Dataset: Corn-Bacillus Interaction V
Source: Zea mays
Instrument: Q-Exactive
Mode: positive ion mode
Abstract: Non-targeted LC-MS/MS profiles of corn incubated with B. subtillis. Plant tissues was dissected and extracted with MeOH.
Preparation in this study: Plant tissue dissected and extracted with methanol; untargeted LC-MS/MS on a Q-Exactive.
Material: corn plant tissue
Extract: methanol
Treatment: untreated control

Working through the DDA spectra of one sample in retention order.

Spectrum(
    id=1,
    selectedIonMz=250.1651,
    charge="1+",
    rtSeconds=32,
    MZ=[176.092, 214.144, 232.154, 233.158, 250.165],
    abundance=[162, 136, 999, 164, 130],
    ion=["C7H14NO4+ (loss of C4H10O)", "C11H20NO3+ (loss of 2 H2O)", "C11H22NO4+ (loss of H2O)", "", "C11H24NO5+ (precursor)"]
)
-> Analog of *NC(C=O)C(O)C(O)C(O)CO with * = one 10:1 alkyl chain; mass difference -68.0626, -C5H8. 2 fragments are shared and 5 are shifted. That gives C11H23NO5 ([M+H]+). The link is tentative.

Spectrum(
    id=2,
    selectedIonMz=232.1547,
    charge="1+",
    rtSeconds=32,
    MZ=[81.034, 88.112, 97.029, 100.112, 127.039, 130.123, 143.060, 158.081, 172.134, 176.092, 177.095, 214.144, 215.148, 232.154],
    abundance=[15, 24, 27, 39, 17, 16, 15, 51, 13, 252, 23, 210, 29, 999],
    ion=["C5H5O+ (loss of C6H17NO3)", "C5H14N+ (loss of C6H8O4)", "C5H5O2+ (loss of C6H17NO2)", "C6H14N+ (loss of C5H8O4)", "C6H7O3+ (loss of C5H15NO)", "C7H16NO+ (loss of C4H6O3)", "", "C7H12NO3+ (loss of C4H10O)", "C9H18NO2+ (loss of C2H4O2)", "C7H14NO4+ (loss of C4H8)", "", "C11H20NO3+ (loss of H2O)", "", "C11H22NO4+ (precursor)"]
)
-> Ion formula C11H22NO4+; adduct and structure open.

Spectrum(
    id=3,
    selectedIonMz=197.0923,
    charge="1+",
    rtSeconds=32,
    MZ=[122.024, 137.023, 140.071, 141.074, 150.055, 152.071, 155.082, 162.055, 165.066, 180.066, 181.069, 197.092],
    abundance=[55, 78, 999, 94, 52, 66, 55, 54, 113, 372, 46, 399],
    ion=["C6H4NO2+ (loss of C3H9NO)", "C7H5O3+ (loss of C2H8N2)", "C7H10NO2+ (loss of C2H3NO)", "", "C8H8NO2+ (loss of CH5NO)", "C8H10NO2+ (loss of CH3NO)", "C7H11N2O2+ (loss of C2H2O)", "C9H8NO2+ (loss of H2O + NH3)", "C8H9N2O2+ (loss of CH4O)", "C9H10NO3+ (loss of NH3)", "", "C9H13N2O3+ (precursor)"]
)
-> Ion formula C9H13N2O3+; adduct and structure open.

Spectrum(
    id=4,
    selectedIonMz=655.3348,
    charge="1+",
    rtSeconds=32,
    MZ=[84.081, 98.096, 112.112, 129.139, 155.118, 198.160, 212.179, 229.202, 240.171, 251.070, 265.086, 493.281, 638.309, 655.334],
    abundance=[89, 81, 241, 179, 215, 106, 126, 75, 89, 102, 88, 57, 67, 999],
    ion=["C5H10N+", "C6H12N+", "C7H14N+", "C7H17N2+", "C8H15N2O+", "C10H20N3O+", "", "C11H25N4O+", "C12H22N3O2+", "C16H11O3+", "C17H13O3+", "C28H37N4O4+ (loss of C6H10O5)", "C34H44N3O9+ (loss of NH3)", "C34H47N4O9+ (precursor)"]
)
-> Likely formula C34H46N4O9 ([M+H]+, ion C34H47N4O9+).

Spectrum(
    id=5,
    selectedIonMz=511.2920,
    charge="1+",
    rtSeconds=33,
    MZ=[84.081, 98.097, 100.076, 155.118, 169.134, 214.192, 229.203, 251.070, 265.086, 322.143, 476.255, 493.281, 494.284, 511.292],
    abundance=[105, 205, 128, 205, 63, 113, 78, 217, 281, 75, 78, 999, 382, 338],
    ion=["C5H10N+", "C6H12N+", "C5H10NO+", "C8H15N2O+", "C9H17N2O+", "C11H24N3O+", "C11H25N4O+", "C16H11O3+", "C17H13O3+", "C20H20NO3+ (loss of C8H19N3O2)", "C28H34N3O4+ (loss of H2O + NH3)", "C28H37N4O4+ (loss of H2O)", "", "C28H39N4O5+ (precursor)"]
)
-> Likely formula C28H38N4O5 ([M+H]+, ion C28H39N4O5+).

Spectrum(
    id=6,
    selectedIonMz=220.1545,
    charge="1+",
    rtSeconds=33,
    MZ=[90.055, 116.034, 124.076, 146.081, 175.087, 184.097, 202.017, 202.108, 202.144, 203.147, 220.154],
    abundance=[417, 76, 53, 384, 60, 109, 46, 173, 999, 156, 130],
    ion=["C3H8NO2+ (loss of C7H14O2)", "C4H6NO3+ (loss of C6H16O)", "C7H10NO+ (loss of C3H12O3)", "C6H12NO3+ (loss of C4H10O)", "", "", "", "", "C10H20NO3+ (loss of H2O)", "", "C10H22NO4+ (precursor)"]
)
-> Likely formula C10H21NO4 ([M+H]+, ion C10H22NO4+).

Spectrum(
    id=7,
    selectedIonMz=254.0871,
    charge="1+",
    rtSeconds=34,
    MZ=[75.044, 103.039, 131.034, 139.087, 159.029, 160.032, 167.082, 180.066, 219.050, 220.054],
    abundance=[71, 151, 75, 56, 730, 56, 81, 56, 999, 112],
    ion=["C3H7O2+ (loss of C5H9NO6)", "C4H7O3+ (loss of C4H9NO5)", "C5H7O4+ (loss of C3H9NO4)", "", "C6H7O5+ (loss of C2H9NO3)", "", "", "", "C8H11O7+ (loss of H2O + NH3)", ""]
)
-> Likely formula C8H12O8 ([M+NH4]+, ion C8H16NO8+).
Candidates for C8H12O8 [M+NH4]+, with the chance of each: COC(=O)C(O)C(O)(C(=O)OC)C(=O)OC (in silico), p=13%; COC(=O)C(O)C(O)(CC(=O)O)C(=O)OC, p=9%; other, p=78%

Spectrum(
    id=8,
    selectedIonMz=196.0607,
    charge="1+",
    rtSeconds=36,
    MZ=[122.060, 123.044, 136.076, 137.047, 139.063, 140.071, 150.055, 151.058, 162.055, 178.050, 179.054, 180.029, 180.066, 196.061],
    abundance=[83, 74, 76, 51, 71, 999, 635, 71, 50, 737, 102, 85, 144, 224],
    ion=["C7H8NO+ (loss of C2H2O3)", "C7H7O2+ (loss of C2H3NO2)", "", "", "", "C7H10NO2+ (loss of C2O2)", "C8H8NO2+ (loss of CH2O2)", "", "", "C9H8NO3+ (loss of H2O)", "", "C8H6NO4+ (loss of CH4)", "", "C9H10NO4+ (precursor)"]
)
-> Likely formula C9H9NO4 ([M+H]+, ion C9H10NO4+).
Candidates for C9H9NO4 [M+H]+, with the chance of each: 2-Hydroxy-7-methoxy-2H-1,4-benzoxazin-3(4H)-one, COc1ccc2c(c1)OC(O)C(=O)N2, p=25%; other, p=75%

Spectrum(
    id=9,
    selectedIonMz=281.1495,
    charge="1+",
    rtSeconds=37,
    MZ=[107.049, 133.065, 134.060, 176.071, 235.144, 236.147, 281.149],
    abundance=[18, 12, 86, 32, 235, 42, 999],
    ion=["C7H7O+ (loss of C7H14N2O3)", "C9H9O+ (loss of C5H12N2O3)", "C8H8NO+ (loss of C6H13NO3)", "C10H10NO2+ (loss of C4H11NO2)", "C13H19N2O2+ (loss of CH2O2)", "", "C14H21N2O4+ (precursor)"]
)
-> Ion formula probably C14H21N2O4+. Class: Carboxylic acids and derivatives.

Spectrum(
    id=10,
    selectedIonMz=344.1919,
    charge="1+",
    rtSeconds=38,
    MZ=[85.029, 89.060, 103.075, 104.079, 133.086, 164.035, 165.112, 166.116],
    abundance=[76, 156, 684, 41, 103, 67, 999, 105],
    ion=["C4H5O2+", "C4H9O2+", "C5H11O2+", "", "C6H13O3+", "C8H6NO3+ (loss of C5H24O6)", "C7H17O4+ (loss of C6H13NO5)", ""]
)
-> Likely formula C13H26O9 ([M+NH4]+, ion C13H30NO9+). Class: Organooxygen compounds.
Candidates for C13H26O9 [M+NH4]+, with the chance of each: COCCOCCOCCOC1OC(CO)C(O)C(O)C1O (in silico), p=20%; other, p=80%

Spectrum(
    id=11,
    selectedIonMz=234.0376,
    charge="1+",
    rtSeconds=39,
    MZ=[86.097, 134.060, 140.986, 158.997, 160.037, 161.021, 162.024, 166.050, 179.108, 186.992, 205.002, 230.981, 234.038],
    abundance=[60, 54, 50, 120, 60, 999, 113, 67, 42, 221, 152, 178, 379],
    ion=["", "", "", "", "C7H7NNaO2+ (loss of C2H2O3)", "C7H6NaO3+ (loss of C2H3NO2)", "", "C8H8NO3+ (loss of CHNaO2)", "", "", "", "", "C9H9NNaO5+ (precursor)"]
)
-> Likely formula C9H9NO5 ([M+Na]+, ion C9H9NNaO5+). Another ion of the same compound would help confirm this.

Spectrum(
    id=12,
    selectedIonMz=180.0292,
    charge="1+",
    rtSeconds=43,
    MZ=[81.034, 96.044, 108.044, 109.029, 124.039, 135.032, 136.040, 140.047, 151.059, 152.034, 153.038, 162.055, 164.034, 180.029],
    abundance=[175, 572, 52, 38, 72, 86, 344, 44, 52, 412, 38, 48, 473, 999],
    ion=["C5H5O+ (loss of C3HNO3)", "C5H6NO+ (loss of C3O3)", "C6H6NO+ (loss of C2O3)", "C6H5O2+ (loss of C2HNO2)", "C6H6NO2+ (loss of C2O2)", "C7H5NO2+•", "C7H6NO2+ (loss of CO2)", "", "", "C7H6NO3+ (loss of CO)", "", "", "", "C8H6NO4+ (precursor)"]
)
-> Ion formula C8H6NO4+; adduct and structure open.
Candidates, with the chance of each: 7-hydroxy-4H-1,4-benzoxazine-2,3-dione, O=c1[nH]c2ccc(O)cc2oc1=O as [M+H]+, p=9%; TRIBOA, O=C1C(O)Oc2cc(O)ccc2N1O as [M+H-H2O]+, p=6%; other, p=85%

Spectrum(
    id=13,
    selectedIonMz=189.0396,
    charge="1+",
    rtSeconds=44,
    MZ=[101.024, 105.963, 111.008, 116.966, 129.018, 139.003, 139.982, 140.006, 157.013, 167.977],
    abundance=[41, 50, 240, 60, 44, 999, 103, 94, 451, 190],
    ion=["C4H5O3+ (loss of C3H4O3)", "", "C5H3O3+ (loss of C2H6O3)", "", "C5H5O4+ (loss of C2H4O2)", "", "", "", "C6H5O5+ (loss of CH4O)", ""]
)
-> Likely formula C7H8O6 ([M+H]+, ion C7H9O6+). Class: Carboxylic acids and derivatives.
Candidates for C7H8O6 [M+H]+, with the chance of each: 2-(methoxycarbonylmethyl)but-2-enedioic acid, COC(=O)CC(=CC(=O)O)C(=O)O, p=21%; 3-(methoxycarbonyl)pent-2-enedioic acid, COC(=O)C(=CC(=O)O)CC(=O)O, p=10%; other, p=69%

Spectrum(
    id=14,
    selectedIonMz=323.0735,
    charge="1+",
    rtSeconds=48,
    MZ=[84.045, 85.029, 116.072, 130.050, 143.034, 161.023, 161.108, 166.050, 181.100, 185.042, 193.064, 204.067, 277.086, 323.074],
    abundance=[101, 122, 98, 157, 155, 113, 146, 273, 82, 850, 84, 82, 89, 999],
    ion=["", "C4H5O2+", "", "", "C6H7O4+ (loss of C7H9NaO4)", "C9H5O3+ (loss of C4H11NaO5)", "", "", "", "C6H10NaO5+ (loss of C7H6O3)", "", "", "", "C13H16NaO8+ (precursor)"]
)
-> Likely formula C13H16O8 ([M+Na]+, ion C13H16NaO8+). Class: Organooxygen compounds.

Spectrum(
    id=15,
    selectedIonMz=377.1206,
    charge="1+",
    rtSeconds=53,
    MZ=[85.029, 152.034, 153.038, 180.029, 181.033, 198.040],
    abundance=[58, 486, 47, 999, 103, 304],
    ion=["C4H5O2+", "C7H6NO3+", "", "C8H6NO4+ (loss of C6H15NO6)", "", "C8H8NO5+ (loss of C6H13NO5)"]
)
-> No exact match. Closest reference: HMBOA + O-Hex, COc1ccc2c(c1)OC(OC1OC(CO)C(O)C(O)C1O)C(=O)N2 ([M+NH4]+ 375.1398), shifted by +1.9793 (+O -CH2). (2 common, 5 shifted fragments) That gives C14H17NO10 ([M+NH4]+). The link is tentative.

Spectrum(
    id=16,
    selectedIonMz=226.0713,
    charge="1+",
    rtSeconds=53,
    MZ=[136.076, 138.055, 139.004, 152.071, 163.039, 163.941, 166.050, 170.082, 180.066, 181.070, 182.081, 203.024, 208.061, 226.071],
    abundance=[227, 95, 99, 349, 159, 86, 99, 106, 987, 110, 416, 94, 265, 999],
    ion=["C8H10NO+ (loss of C2H2O4)", "C7H8NO2+ (loss of C3H4O3)", "", "C8H10NO2+ (loss of C2H2O3)", "C9H7O3+ (loss of CH5NO2)", "", "C8H8NO3+ (loss of C2H4O2)", "C8H12NO3+ (loss of C2O2)", "C9H10NO3+ (loss of CH2O2)", "", "C9H12NO3+ (loss of CO2)", "", "C10H10NO4+ (loss of H2O)", "C10H12NO5+ (precursor)"]
)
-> Likely formula C10H11NO5 ([M+H]+, ion C10H12NO5+).

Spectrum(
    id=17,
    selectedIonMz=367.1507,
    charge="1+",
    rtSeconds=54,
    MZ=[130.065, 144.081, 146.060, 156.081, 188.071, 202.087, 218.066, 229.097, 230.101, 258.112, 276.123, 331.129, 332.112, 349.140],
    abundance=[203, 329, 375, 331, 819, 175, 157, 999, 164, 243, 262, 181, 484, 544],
    ion=["C9H8N+", "C10H10N+", "C9H8NO+", "C11H10N+", "C11H10NO2+ (loss of C6H13NO5)", "C12H12NO2+ (loss of C5H11NO5)", "C8H12NO6+ (loss of C9H11NO)", "C13H13N2O2+ (loss of C4H10O5)", "", "C15H16NO3+ (loss of C2H7NO4)", "C15H18NO4+ (loss of C2H5NO3)", "", "C17H18NO6+ (loss of H2O + NH3)", ""]
)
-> [M+H]+ of C17H22N2O7. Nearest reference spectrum 1-beta-D-Glucopyranosyl-L-tryptophan, NC(Cc1cn(C2OC(CO)C(O)C(O)C2O)c2ccccc12)C(=O)O; the fit is partial, so an isomer is as likely. Class: Nucleosides, nucleotides, and analogues / Nucleoside and nucleotide analogues.

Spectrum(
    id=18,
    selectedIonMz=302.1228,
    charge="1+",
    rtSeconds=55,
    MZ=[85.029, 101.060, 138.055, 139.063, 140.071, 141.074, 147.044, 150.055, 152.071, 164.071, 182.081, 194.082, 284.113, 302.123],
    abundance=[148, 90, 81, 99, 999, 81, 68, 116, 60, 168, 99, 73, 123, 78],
    ion=["C4H5O2+", "C5H9O2+", "C7H8NO2+ (loss of C6H12O5)", "", "C7H10NO2+ (loss of C6H10O5)", "", "C9H7O2+ (loss of C4H13NO5)", "C8H8NO2+ (loss of C5H12O5)", "C8H10NO2+ (loss of C5H10O5)", "C9H10NO2+ (loss of C4H10O5)", "C9H12NO3+ (loss of C4H8O4)", "C10H12NO3+ (loss of C3H8O4)", "C13H18NO6+ (loss of H2O)", "C13H20NO7+ (precursor)"]
)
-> Likely formula C13H19NO7 ([M+H]+, ion C13H20NO7+).
Candidates for C13H19NO7 [M+H]+, with the chance of each: COc1ccc(NC2OC(CO)C(O)C(O)C2O)c(O)c1, p=38%; other, p=62%

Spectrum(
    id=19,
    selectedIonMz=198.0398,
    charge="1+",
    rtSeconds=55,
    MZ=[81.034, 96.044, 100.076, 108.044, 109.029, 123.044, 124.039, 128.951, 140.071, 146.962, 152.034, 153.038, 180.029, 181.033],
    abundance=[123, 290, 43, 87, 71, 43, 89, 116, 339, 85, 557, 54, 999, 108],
    ion=["C5H5O+ (loss of C3H3NO4)", "C5H6NO+ (loss of C3H2O4)", "", "C6H6NO+ (loss of C2H2O4)", "C6H5O2+ (loss of C2H3NO3)", "C7H7O2+ (loss of CHNO3)", "C6H6NO2+ (loss of C2H2O3)", "", "", "", "C7H6NO3+ (loss of CH2O2)", "", "C8H6NO4+ (loss of H2O)", ""]
)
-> Likely formula C8H7NO5 ([M+H]+, ion C8H8NO5+).
Candidates for C8H7NO5 [M+H]+, with the chance of each: TRIBOA, O=C1C(O)Oc2cc(O)ccc2N1O, p=20%; other, p=80%

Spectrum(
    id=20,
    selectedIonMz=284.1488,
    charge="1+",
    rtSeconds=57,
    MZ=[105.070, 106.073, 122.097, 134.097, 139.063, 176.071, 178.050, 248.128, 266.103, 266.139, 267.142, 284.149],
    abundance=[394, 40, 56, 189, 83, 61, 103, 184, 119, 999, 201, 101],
    ion=["C8H9+ (loss of C6H13NO5)", "", "C8H12N+ (loss of C6H10O5)", "C9H12N+ (loss of C5H10O5)", "", "", "", "C14H18NO3+ (loss of 2 H2O)", "", "C14H20NO4+ (loss of H2O)", "", "C14H22NO5+ (precursor)"]
)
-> Level 3: related to the [M+H]+ ion of a known compound, OCC(O)C(O)C(O)C(CO)NCCc1ccccc1, with -H2 (-2.0157 Da). (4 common, 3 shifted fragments) Formula C14H21NO5, [M+H]+. The link is tentative.

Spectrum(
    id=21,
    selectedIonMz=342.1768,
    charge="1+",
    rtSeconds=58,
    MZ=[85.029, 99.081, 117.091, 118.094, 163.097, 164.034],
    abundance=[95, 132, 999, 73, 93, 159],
    ion=["C4H5O2+", "C6H11O+", "C6H13O2+", "", "C7H15O4+ (loss of C6H13NO5)", "C8H6NO3+ (loss of C5H22O6)"]
)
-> Likely formula C13H24O9 ([M+NH4]+, ion C13H28NO9+). Class: Fatty Acyls.

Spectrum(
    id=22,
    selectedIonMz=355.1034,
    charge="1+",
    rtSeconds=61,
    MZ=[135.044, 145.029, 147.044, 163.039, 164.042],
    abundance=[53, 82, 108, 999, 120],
    ion=["C8H7O2+", "C9H5O2+", "", "C9H7O3+ (loss of C7H12O6)", ""]
)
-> [M+H]+, C16H18O9, O=C(C=Cc1ccc(O)c(O)c1)OC1CC(O)(C(=O)O)CC(O)C1O, Chlorogenic Acid [level 2] Could also be Cryptochlorogenic acid (O=C(C=Cc1ccc(O)c(O)c1)OC1C(O)CC(O)(C(=O)O)CC1O). Belongs to Organic oxygen compounds > Organooxygen compounds.

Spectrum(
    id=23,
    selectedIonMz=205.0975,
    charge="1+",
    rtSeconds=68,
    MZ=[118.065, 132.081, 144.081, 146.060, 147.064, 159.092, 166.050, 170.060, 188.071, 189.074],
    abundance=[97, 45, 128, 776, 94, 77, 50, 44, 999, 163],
    ion=["C8H8N+ (loss of C3H5NO2)", "C9H10N+ (loss of C2H3NO2)", "C10H10N+ (loss of CH3NO2)", "C9H8NO+ (loss of C2H5NO)", "", "C10H11N2+ (loss of CH2O2)", "", "C11H8NO+ (loss of H2O + NH3)", "C11H10NO2+ (loss of NH3)", ""]
)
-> Tryptophan, C11H12N2O2, [M+H]+, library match (level 2). SMILES NC(Cc1c[nH]c2ccccc12)C(=O)O Alternative with the same formula: O=C(O)CNCc1c[nH]c2ccccc12. Compound class: Organoheterocyclic compounds / Indoles and derivatives.

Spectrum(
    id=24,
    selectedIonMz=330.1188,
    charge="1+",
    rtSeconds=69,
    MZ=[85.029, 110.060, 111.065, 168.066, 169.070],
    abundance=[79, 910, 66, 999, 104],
    ion=["C4H5O2+", "C6H8NO+", "", "C8H10NO3+ (loss of C6H10O5)", ""]
)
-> Likely formula C14H19NO8 ([M+H]+, ion C14H20NO8+). Class: Organooxygen compounds.
Candidates for C14H19NO8 [M+H]+, with the chance of each: O=C(CO)Nc1ccccc1OC1OC(CO)C(O)C(O)C1O (in silico), p=17%; O=C(CO)Nc1ccc(OC2OC(CO)C(O)C(O)C2O)cc1 (in silico), p=3%; other, p=80%

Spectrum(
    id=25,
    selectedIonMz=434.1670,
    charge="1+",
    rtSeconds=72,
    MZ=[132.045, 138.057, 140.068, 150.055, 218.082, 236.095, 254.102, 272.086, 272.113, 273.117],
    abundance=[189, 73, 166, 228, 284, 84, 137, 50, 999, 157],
    ion=["C8H6NO+", "", "", "C8H8NO2+", "C12H12NO3+", "", "C12H16NO5+ (loss of C6H12O6)", "", "C12H18NO6+ (loss of C6H10O5)", ""]
)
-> Likely formula C18H27NO11 ([M+H]+, ion C18H28NO11+).
Candidates for C18H27NO11 [M+H]+, with the chance of each: O=C(O)c1ccccc1NCC(O)C(OC1OC(CO)C(O)C(O)C1O)C(O)CO (in silico), p=11%; O=C(O)c1ccccc1NCC(O)C(O)C(O)COC1OC(CO)C(O)C(O)C1O (in silico), p=6%; O=C(O)c1ccccc1NCC(O)C(O)C(CO)OC1OC(CO)C(O)C(O)C1O (in silico), p=3%; other, p=80%

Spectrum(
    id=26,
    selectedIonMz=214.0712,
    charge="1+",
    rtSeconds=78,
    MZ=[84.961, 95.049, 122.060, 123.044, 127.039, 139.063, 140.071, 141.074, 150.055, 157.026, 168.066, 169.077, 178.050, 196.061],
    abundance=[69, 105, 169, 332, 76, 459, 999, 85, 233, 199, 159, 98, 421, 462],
    ion=["", "C6H7O+ (loss of C3H5NO4)", "C7H8NO+ (loss of C2H4O4)", "C7H7O2+ (loss of C2H5NO3)", "C6H7O3+ (loss of C3H5NO2)", "C7H9NO2+•", "C7H10NO2+ (loss of C2H2O3)", "", "C8H8NO2+ (loss of CH2O2 + H2O)", "", "C8H10NO3+ (loss of CH2O2)", "", "C9H8NO3+ (loss of 2 H2O)", "C9H10NO4+ (loss of H2O)"]
)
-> Likely formula C9H11NO5 ([M+H]+, ion C9H12NO5+).

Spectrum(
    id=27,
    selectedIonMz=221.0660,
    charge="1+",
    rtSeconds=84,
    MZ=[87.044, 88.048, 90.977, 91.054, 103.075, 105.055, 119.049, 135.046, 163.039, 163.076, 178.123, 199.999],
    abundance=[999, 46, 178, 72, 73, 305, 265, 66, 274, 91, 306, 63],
    ion=["C4H7O2+ (loss of C4H6O5)", "", "", "C7H7+ (loss of CH6O7)", "C5H11O2+ (loss of C3H2O5)", "C4H9O3+ (loss of C4H4O4)", "", "", "", "", "", ""]
)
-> Ion formula C8H13O7+; adduct and structure open. Another ion of the same compound would help confirm this.

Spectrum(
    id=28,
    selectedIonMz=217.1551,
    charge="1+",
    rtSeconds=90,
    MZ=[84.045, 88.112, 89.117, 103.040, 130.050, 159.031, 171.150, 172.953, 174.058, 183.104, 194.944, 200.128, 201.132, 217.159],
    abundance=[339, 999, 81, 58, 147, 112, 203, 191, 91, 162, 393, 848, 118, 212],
    ion=["C4H6NO+ (loss of C6H15NO2)", "C5H14N+ (loss of C5H7NO3)", "", "C4H7O3+ (loss of C6H14N2)", "C5H8NO3+ (loss of C5H13N)", "", "C9H19N2O+ (loss of CH2O2)", "", "", "", "", "C10H18NO3+ (loss of NH3)", "", ""]
)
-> Likely formula C10H20N2O3 ([M+H]+, ion C10H21N2O3+). Class: Carboxylic acids and derivatives.
Candidates for C10H20N2O3 [M+H]+, with the chance of each: 2-amino-5-oxo-5-(pentylamino)pentanoic acid, CCCCCNC(=O)CCC(N)C(=O)O, p=17%; CC(C)CCNC(=O)CCC(N)C(=O)O (in silico), p=5%; other, p=78%

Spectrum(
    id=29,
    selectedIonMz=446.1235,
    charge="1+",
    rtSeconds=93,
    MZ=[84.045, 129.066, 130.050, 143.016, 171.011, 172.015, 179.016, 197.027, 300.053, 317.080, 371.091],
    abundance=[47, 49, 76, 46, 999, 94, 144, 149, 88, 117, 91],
    ion=["C4H6NO+", "C5H9N2O2+", "C5H8NO3+", "C6H7O2S+", "C7H7O3S+", "", "C9H7O2S+", "C9H9O3S+", "C12H14NO6S+ (loss of C5H10N2O3)", "C12H17N2O6S+ (loss of C5H7NO3)", "C15H19N2O7S+ (loss of C2H5NO2)"]
)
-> Likely formula C17H23N3O9S ([M+H]+, ion C17H24N3O9S+). Class: Carboxylic acids and derivatives.
Candidates for C17H23N3O9S [M+H]+, with the chance of each: COc1cc(O)cc(SCC(NC(=O)CCC(N)C(=O)O)C(=O)NCC(=O)O)c1O, p=7%; Cc1c(O)cc(O)c(O)c1SCC(NC(=O)CCC(N)C(=O)O)C(=O)NCC(=O)O (in silico), p=4%; Cc1cc(O)c(O)c(O)c1SCC(NC(=O)CCC(N)C(=O)O)C(=O)NCC(=O)O (in silico), p=4%; Cc1c(SCC(NC(=O)CCC(N)C(=O)O)C(=O)NCC(=O)O)cc(O)c(O)c1O (in silico), p=3%; other, p=82%

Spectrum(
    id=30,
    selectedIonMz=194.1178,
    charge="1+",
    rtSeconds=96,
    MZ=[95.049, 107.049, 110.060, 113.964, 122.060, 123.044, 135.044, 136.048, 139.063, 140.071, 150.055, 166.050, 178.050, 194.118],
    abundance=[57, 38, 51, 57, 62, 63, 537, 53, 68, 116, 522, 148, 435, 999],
    ion=["C6H7O+ (loss of C5H9NO)", "C7H7O+ (loss of C4H9NO)", "C6H8NO+ (loss of C5H8O)", "", "C7H8NO+ (loss of C4H8O)", "C7H7O2+ (loss of C4H9N)", "C8H7O2+ (loss of C3H9N)", "", "C7H9NO2+•", "C7H10NO2+ (loss of C4H6)", "C8H8NO2+ (loss of C3H8)", "", "", "C11H16NO2+ (precursor)"]
)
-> Ion formula C11H16NO2+; adduct and structure open.

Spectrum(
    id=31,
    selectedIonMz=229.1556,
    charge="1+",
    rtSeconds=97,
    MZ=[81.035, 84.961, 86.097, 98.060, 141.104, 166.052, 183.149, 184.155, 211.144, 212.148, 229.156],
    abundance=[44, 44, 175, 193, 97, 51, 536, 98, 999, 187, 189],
    ion=["", "", "C5H12N+ (loss of C6H9NO3)", "C5H8NO+ (loss of C6H13NO2)", "", "", "C10H19N2O+ (loss of CH2O2)", "", "C11H19N2O2+ (loss of H2O)", "", "C11H21N2O3+ (precursor)"]
)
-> Ion formula C11H21N2O3+; adduct and structure open. Possibly formed in the source.

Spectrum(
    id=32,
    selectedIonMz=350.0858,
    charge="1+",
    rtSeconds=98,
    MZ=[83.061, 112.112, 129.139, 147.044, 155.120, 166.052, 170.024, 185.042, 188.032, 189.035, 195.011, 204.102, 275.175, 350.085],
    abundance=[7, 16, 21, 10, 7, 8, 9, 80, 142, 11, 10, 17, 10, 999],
    ion=["", "C7H14N+", "", "C9H7O2+", "", "", "", "C6H10NaO5+ (loss of C8H7NO3)", "C8H7NNaO3+ (loss of C6H10O5)", "", "C3H8NaO8+ (loss of C11H9N)", "C12H14NO2+ (loss of C2H3NaO6)", "", "C14H17NNaO8+ (precursor)"]
)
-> Likely formula C14H17NO8 ([M+Na]+, ion C14H17NNaO8+).
Candidates for C14H17NO8 [M+Na]+, with the chance of each: HBOA + O-Hex, O=C1Nc2ccccc2OC1OC1OC(CO)C(O)C(O)C1O, p=32%; O=C1Oc2ccccc2NC1OC1OC(CO)C(O)C(O)C1O, p=5%; other, p=63%

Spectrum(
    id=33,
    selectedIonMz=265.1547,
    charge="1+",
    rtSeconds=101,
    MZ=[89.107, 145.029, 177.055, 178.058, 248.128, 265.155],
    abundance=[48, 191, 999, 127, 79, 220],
    ion=["C4H13N2+ (*NCCCCN)", "C9H5O2+ (loss of C5H16N2O)", "C10H9O3+ feruloyl acylium", "", "C14H18NO3+ (loss of NH3)", "C14H21N2O3+ (precursor)"]
)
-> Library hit: Feruloylputrescine; C14H20N2O3; [M+H]+; c1c(C=CC(=O)NCCCCN)ccc(O)c1OC. Compound class: Phenylpropanoids and polyketides > Cinnamic acids and derivatives.
